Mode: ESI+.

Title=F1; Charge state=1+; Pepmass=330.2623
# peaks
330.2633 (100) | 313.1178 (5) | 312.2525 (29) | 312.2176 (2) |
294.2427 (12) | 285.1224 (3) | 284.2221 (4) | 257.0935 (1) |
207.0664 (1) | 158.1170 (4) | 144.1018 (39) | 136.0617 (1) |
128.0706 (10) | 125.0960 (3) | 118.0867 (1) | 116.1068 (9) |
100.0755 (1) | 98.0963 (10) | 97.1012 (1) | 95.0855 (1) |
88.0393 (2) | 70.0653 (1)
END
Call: C18H36NO4+; most likely C18H35NO4 as [M+H]+. No structure assigned. (p = 0.82). Eluted at 3.6 min.
Peak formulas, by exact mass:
88.0393 C3H6NO2+
98.0963 C6H12N+
116.1068 C6H14NO+
125.0960 C8H13O+
128.0706 C6H10NO2+
144.1018 C7H14NO2+
158.1170 C8H16NO2+
284.2221 C16H30NO3+ (loss of C2H6O)
294.2427 C18H32NO2+ (loss of 2 H2O)
312.2525 C18H34NO3+ (loss of H2O)
330.2633 C18H36NO4+ precursor

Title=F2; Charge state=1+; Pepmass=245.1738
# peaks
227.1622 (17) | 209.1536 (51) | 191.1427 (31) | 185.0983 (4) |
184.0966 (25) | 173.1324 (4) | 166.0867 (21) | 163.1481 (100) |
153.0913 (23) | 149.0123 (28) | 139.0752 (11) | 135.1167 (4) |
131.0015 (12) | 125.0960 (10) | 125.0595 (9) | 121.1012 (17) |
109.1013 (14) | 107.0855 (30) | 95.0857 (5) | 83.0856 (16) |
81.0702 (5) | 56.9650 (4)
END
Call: C13H25O4+; most likely C13H24O4 as [M+H]+. No structure assigned. (p = 0.95). Eluted at 3.7 min.
Peak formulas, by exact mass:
81.0702 C6H9+
83.0856 C6H11+
95.0857 C7H11+
107.0855 C8H11+
109.1013 C8H13+
121.1012 C9H13+
125.0595 C7H9O2+
125.0960 C8H13O+
135.1167 C10H15+
163.1481 C12H19+ (loss of CH6O4)
173.1324 C13H17+ (loss of H8O4)
191.1427 C13H19O+ (loss of 3 H2O)
209.1536 C13H21O2+ (loss of 2 H2O)

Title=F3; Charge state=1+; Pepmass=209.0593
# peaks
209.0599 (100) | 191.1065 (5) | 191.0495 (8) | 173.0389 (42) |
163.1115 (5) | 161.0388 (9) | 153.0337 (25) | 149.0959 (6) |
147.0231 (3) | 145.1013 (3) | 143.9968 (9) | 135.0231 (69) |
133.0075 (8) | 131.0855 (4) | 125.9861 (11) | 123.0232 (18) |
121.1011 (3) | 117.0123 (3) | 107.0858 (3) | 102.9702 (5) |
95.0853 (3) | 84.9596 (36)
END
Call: Composition C14H9O2+; not identified further. Possibly formed in the source. (p = 0.91). Eluted at 3.6 min.

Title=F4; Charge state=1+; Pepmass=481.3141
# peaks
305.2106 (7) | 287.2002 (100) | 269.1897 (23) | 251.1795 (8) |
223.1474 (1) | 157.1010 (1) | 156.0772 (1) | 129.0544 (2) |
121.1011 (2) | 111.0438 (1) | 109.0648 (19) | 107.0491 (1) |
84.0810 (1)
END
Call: C27H45O7+; most likely C27H44O7 as [M+H]+. No structure assigned. Likely class: Steroids and steroid derivatives. (p = 0.92). Eluted at 3.5 min.
Peak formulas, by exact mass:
109.0648 C7H9O+
251.1795 C19H23+
287.2002 C19H27O2+
305.2106 C19H29O3+

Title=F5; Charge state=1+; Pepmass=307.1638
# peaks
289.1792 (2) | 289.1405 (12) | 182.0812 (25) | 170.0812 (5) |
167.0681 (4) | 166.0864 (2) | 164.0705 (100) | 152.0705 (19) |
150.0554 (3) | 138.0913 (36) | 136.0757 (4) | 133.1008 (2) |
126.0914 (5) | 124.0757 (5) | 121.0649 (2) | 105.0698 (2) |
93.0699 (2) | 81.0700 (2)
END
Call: Composition C16H23N2O4+; not identified further. (p = 0.99). Eluted at 3.6 min.
Peak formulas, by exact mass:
124.0757 C7H10NO+
126.0914 C7H12NO+
138.0913 C8H12NO+
152.0705 C8H10NO2+
164.0705 C9H10NO2+
170.0812 C8H12NO3+
182.0812 C9H12NO3+

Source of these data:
Species: Equus quagga boehmi
MS platform: Q Exactive
Material: feces
Method: LC-MS/MS, Q Exactive, DDA
Extract: 50% methanol
Project: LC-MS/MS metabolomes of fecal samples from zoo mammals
Tags: Feces
MassIVE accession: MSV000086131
